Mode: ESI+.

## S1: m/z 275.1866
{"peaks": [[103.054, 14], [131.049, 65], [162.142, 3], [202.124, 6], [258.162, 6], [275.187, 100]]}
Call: Ion C15H23N4O+, likely [M+H]+ of C15H22N4O; structure open. It comes off at 759 s.
Peak assignments: 275.187 C15H23N4O+ (precursor); 202.124 C13H16NO+ (C2H7N3 lost); 131.049 C9H7O+; 103.054 C8H7+

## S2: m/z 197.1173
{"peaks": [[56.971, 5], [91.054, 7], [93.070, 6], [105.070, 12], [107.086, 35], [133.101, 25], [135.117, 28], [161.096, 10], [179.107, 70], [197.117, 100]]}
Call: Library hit: Loliolide; C11H16O3; [M+H]+; CC1(C)CC(O)CC2(C)OC(=O)C=C12. (Organoheterocyclic compounds / Benzofurans). It comes off at 803 s.
Peak assignments: 197.117 C11H17O3+ (precursor); 179.107 C11H15O2+ (H2O lost); 161.096 C11H13O+ (2 H2O lost); 135.117 C10H15+ (CH2O3 lost); 133.101 C10H13+ (CH2O2 + H2O lost); 107.086 C8H11+ (C3H6O3 lost); 105.070 C8H9+ (C3H8O3 lost); 93.070 C7H9+; 91.054 C7H7+

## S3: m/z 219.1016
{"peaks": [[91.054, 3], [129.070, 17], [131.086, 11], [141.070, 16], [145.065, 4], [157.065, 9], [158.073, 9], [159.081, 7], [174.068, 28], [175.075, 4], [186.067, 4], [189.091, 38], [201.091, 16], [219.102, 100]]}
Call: The ion is C13H15O3+. It comes off at 919 s.
Peak assignments: 219.102 C13H15O3+ (precursor); 201.091 C13H13O2+ (H2O lost); 189.091 C12H13O2+ (CH2O lost); 175.075 C11H11O2+ (C2H4O lost); 174.068 C11H10O2+•; 159.081 C11H11O+ (C2H4O2 lost); 158.073 C11H10O+•; 157.065 C11H9O+ (C2H6O2 lost); 145.065 C10H9O+ (C3H6O2 lost); 141.070 C11H9+ (C2H6O3 lost); 131.086 C10H11+ (C3H4O3 lost); 129.070 C10H9+ (C3H6O3 lost); 91.054 C7H7+

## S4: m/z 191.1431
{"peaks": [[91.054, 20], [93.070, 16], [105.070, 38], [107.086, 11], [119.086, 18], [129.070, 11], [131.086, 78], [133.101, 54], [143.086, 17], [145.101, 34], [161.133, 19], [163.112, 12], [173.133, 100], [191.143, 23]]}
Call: The ion is C13H19O+. It comes off at 994 s.
Peak assignments: 191.143 C13H19O+ (precursor); 173.133 C13H17+ (H2O lost); 163.112 C11H15O+ (C2H4 lost); 161.133 C12H17+ (CH2O lost); 145.101 C11H13+ (C2H6O lost); 143.086 C11H11+ (C2H8O lost); 133.101 C10H13+ (C3H6O lost); 131.086 C10H11+ (C3H8O lost); 129.070 C10H9+ (C3H10O lost); 119.086 C9H11+ (C4H8O lost); 107.086 C8H11+ (C5H8O lost); 105.070 C8H9+ (C5H10O lost); 93.070 C7H9+ (C6H10O lost); 91.054 C7H7+

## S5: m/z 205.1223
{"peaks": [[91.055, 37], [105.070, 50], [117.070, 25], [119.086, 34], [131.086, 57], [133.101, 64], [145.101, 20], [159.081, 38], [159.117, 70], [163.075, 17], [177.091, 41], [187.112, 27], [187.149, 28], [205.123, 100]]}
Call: The ion is C13H17O2+. It comes off at 1002 s.
Peak assignments: 205.123 C13H17O2+ (precursor); 187.112 C13H15O+ (H2O lost); 177.091 C11H13O2+ (C2H4 lost); 163.075 C10H11O2+ (C3H6 lost); 159.117 C12H15+ (CH2O2 lost); 159.081 C11H11O+ (C2H6O lost); 145.101 C11H13+ (C2H4O2 lost); 133.101 C10H13+ (C3H4O2 lost); 131.086 C10H11+ (C3H6O2 lost); 119.086 C9H11+ (C4H6O2 lost); 117.070 C9H9+ (C4H8O2 lost); 105.070 C8H9+; 91.055 C7H7+

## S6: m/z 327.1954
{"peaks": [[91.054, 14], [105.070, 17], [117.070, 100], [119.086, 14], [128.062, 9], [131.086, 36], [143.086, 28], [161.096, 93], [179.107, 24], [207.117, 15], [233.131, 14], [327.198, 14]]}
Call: The ion is C21H27O3+. Class: Benzene and substituted derivatives. It comes off at 1013 s.
Peak assignments: 327.198 C21H27O3+ (precursor); 207.117 C16H15+; 179.107 C11H15O2+; 161.096 C11H13O+; 143.086 C11H11+; 131.086 C10H11+; 119.086 C9H11+; 117.070 C9H9+; 105.070 C8H9+; 91.054 C7H7+

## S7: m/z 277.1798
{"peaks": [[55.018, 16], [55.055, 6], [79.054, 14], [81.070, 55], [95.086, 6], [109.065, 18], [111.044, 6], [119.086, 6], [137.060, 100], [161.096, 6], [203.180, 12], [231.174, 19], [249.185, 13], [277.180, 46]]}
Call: The ion is C17H25O3+. It comes off at 1016 s.
Peak assignments: 277.180 C17H25O3+ (precursor); 249.185 C16H25O2+ (CO lost); 231.174 C16H23O+ (CH2O2 lost); 203.180 C15H23+ (C2H2O3 lost); 161.096 C11H13O+; 137.060 C8H9O2+; 119.086 C9H11+; 111.044 C6H7O2+; 109.065 C7H9O+; 95.086 C7H11+; 81.070 C6H9+; 79.054 C6H7+; 55.055 C4H7+; 55.018 C3H3O+

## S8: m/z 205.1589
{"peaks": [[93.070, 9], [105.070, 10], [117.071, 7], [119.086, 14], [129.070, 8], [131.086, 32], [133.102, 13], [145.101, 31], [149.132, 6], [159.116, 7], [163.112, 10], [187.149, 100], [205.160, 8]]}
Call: The ion is C14H21O+. It comes off at 1018 s.
Ranked candidates for C14H22O2 [M+H-H2O]+: 1-[3-(2-hydroxy-2-methylpropyl)phenyl]-2-methylpropan-2-ol, CC(C)(O)Cc1cccc(CC(C)(C)O)c1, p=0.06; 1-[4-(2-hydroxy-2-methylpropyl)phenyl]-2-methylpropan-2-ol, CC(C)(O)Cc1ccc(CC(C)(C)O)cc1, p=0.04; 1-[4-(1-hydroxy-2-methylpropyl)phenyl]-2-methylpropan-1-ol, CC(C)C(O)c1ccc(C(O)C(C)C)cc1, p=0.03; something else, p=0.87
Peak assignments: 205.160 C14H21O+ (precursor); 187.149 C14H19+ (H2O lost); 163.112 C11H15O+ (C3H6 lost); 159.116 C12H15+ (C2H6O lost); 145.101 C11H13+ (C3H8O lost); 133.102 C10H13+ (C4H8O lost); 131.086 C10H11+ (C4H10O lost); 119.086 C9H11+ (C5H10O lost); 117.071 C9H9+ (C5H12O lost); 105.070 C8H9+; 93.070 C7H9+

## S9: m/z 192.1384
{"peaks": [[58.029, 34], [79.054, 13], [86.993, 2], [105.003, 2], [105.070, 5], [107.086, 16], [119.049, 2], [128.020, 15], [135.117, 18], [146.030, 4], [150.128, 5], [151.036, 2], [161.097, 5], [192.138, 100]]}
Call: Ion C12H18NO+, likely [M+H]+ of C12H17NO; structure open. Class: Benzene and substituted derivatives. It comes off at 1018 s.
Ranked candidates for C12H17NO [M+H]+: 3,4-diethyl-N-methylbenzamide, CCc1ccc(C(=O)NC)cc1CC, p=0.08; 3,5-diethyl-N-methylbenzamide, CCc1cc(CC)cc(C(=O)NC)c1, p=0.06; something else, p=0.86
Peak assignments: 192.138 C12H18NO+ (precursor); 161.097 C11H13O+ (CH5N lost); 150.128 C10H16N+ (C2H2O lost); 135.117 C10H15+ (C2H3NO lost); 119.049 C8H7O+ (C4H11N lost); 107.086 C8H11+ (C4H7NO lost); 105.070 C8H9+ (C4H9NO lost); 79.054 C6H7+; 58.029 C2H4NO+

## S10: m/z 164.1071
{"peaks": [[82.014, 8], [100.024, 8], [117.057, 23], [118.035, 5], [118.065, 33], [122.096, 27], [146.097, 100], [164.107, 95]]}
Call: Ion C10H14NO+, likely [M+H]+ of C10H13NO; structure open. It comes off at 1020 s.
Peak assignments: 164.107 C10H14NO+ (precursor); 146.097 C10H12N+ (H2O lost); 122.096 C8H12N+ (C2H2O lost); 118.065 C8H8N+ (C2H6O lost); 117.057 C8H7N+•

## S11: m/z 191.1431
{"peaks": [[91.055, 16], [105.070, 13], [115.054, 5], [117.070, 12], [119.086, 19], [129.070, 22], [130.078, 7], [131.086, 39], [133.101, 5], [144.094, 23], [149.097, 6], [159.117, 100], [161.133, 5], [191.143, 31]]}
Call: The ion is C13H19O+. Class: Benzene and substituted derivatives. It comes off at 1021 s.
Peak assignments: 191.143 C13H19O+ (precursor); 161.133 C12H17+ (CH2O lost); 159.117 C12H15+ (CH4O lost); 149.097 C10H13O+ (C3H6 lost); 144.094 C11H12+•; 133.101 C10H13+ (C3H6O lost); 131.086 C10H11+ (C3H8O lost); 129.070 C10H9+ (C3H10O lost); 119.086 C9H11+ (C4H8O lost); 117.070 C9H9+ (C4H10O lost); 105.070 C8H9+ (C5H10O lost); 91.055 C7H7+

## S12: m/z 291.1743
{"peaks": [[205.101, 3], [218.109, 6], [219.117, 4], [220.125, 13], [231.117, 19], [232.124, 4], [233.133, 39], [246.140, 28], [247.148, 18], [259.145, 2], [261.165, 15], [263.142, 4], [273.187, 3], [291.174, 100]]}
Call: Tentative composition C21H23O+. It comes off at 1023 s.
Peak assignments: 291.174 C21H23O+ (precursor); 263.142 C19H19O+ (C2H4 lost); 261.165 C20H21+ (CH2O lost); 247.148 C19H19+ (C2H4O lost); 246.140 C19H18+•; 233.133 C18H17+ (C3H6O lost); 231.117 C18H15+ (C3H8O lost); 220.125 C17H16+•; 219.117 C17H15+ (C4H8O lost); 218.109 C17H14+•; 205.101 C16H13+ (C5H10O lost)

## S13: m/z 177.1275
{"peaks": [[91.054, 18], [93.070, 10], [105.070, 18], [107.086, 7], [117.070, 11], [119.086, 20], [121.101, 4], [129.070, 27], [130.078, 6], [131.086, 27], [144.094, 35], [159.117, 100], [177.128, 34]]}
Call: Ion C12H17O+, likely [M+H]+ of C12H16O; structure open. It comes off at 1027 s.
Peak assignments: 177.128 C12H17O+ (precursor); 159.117 C12H15+ (H2O lost); 144.094 C11H12+•; 131.086 C10H11+ (C2H6O lost); 129.070 C10H9+ (C2H8O lost); 121.101 C9H13+ (C3H4O lost); 119.086 C9H11+ (C3H6O lost); 117.070 C9H9+ (C3H8O lost); 107.086 C8H11+ (C4H6O lost); 105.070 C8H9+ (C4H8O lost); 93.070 C7H9+ (C5H8O lost); 91.054 C7H7+ (C5H10O lost)

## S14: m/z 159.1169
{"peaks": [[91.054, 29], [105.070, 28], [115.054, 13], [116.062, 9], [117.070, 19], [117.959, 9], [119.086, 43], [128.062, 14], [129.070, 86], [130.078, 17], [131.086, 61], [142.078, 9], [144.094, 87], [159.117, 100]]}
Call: The ion is C12H15+. It comes off at 1027 s.
Peak assignments: 159.117 C12H15+ (precursor); 144.094 C11H12+•; 131.086 C10H11+ (C2H4 lost); 130.078 C10H10+•; 129.070 C10H9+ (C2H6 lost); 119.086 C9H11+ (C3H4 lost); 117.070 C9H9+ (C3H6 lost); 116.062 C9H8+•; 115.054 C9H7+ (C3H8 lost); 105.070 C8H9+ (C4H6 lost); 91.054 C7H7+ (C5H8 lost)

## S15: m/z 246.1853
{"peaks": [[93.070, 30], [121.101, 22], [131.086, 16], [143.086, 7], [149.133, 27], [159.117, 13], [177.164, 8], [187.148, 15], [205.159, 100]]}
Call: The ion is C16H24NO+. It comes off at 1030 s.
Peak assignments: 205.159 C14H21O+ (C2H3N lost); 187.148 C14H19+ (C2H5NO lost); 177.164 C13H21+ (C3H3NO lost); 159.117 C12H15+ (C4H9NO lost); 149.133 C11H17+ (C5H7NO lost); 143.086 C11H11+; 131.086 C10H11+; 121.101 C9H13+; 93.070 C7H9+

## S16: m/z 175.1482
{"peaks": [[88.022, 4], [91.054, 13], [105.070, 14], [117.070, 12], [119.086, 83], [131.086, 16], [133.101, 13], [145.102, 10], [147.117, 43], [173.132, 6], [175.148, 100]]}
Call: The ion is C13H19+. It comes off at 1030 s.
Peak assignments: 175.148 C13H19+ (precursor); 147.117 C11H15+ (C2H4 lost); 145.102 C11H13+ (C2H6 lost); 133.101 C10H13+ (C3H6 lost); 131.086 C10H11+ (C3H8 lost); 119.086 C9H11+ (C4H8 lost); 117.070 C9H9+ (C4H10 lost); 105.070 C8H9+ (C5H10 lost); 91.054 C7H7+ (C6H12 lost)

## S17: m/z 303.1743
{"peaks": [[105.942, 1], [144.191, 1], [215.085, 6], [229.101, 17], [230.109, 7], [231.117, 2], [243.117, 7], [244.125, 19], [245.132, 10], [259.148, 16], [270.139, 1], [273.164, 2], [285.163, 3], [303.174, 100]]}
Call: The ion is C22H23O+. It comes off at 1031 s.
Peak assignments: 303.174 C22H23O+ (precursor); 285.163 C22H21+ (H2O lost); 273.164 C21H21+ (CH2O lost); 259.148 C20H19+ (C2H4O lost); 244.125 C19H16+•; 243.117 C19H15+ (C3H8O lost); 231.117 C18H15+ (C4H8O lost); 230.109 C18H14+•; 229.101 C18H13+ (C4H10O lost); 215.085 C17H11+ (C5H12O lost)

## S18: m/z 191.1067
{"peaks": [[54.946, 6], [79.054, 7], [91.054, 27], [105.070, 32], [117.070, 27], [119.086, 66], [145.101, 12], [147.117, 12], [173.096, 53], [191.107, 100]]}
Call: The ion is C12H15O2+. It comes off at 1033 s.
Peak assignments: 191.107 C12H15O2+ (precursor); 173.096 C12H13O+ (H2O lost); 147.117 C11H15+ (CO2 lost); 145.101 C11H13+ (CH2O2 lost); 119.086 C9H11+ (C3H4O2 lost); 117.070 C9H9+ (C3H6O2 lost); 105.070 C8H9+ (C4H6O2 lost); 91.054 C7H7+; 79.054 C6H7+

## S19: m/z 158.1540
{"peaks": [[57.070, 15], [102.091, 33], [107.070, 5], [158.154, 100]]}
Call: Ion C9H20NO+, likely [M+H]+ of C9H19NO; structure open. It comes off at 1033 s.
Peak assignments: 158.154 C9H20NO+ (precursor); 102.091 C5H12NO+ (C4H8 lost); 57.070 C4H9+

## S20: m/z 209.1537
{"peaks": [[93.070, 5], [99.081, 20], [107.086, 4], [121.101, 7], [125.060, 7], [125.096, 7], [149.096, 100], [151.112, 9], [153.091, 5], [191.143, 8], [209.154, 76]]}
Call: The ion is C13H21O2+. It comes off at 1037 s.
Peak assignments: 209.154 C13H21O2+ (precursor); 191.143 C13H19O+ (H2O lost); 153.091 C9H13O2+ (C4H8 lost); 151.112 C10H15O+ (C3H6O lost); 149.096 C10H13O+ (C3H8O lost); 125.096 C8H13O+ (C5H8O lost); 125.060 C7H9O2+ (C6H12 lost); 121.101 C9H13+ (C4H8O2 lost); 107.086 C8H11+; 99.081 C6H11O+; 93.070 C7H9+

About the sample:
Sample origin: Camellia sinensis
Acquired on: Thermo Q-Exactive Focus
Time: 2 years storage
Material: dark tea leaves
Factory: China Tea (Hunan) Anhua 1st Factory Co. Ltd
Treatment: Tian-jian tea
Dataset: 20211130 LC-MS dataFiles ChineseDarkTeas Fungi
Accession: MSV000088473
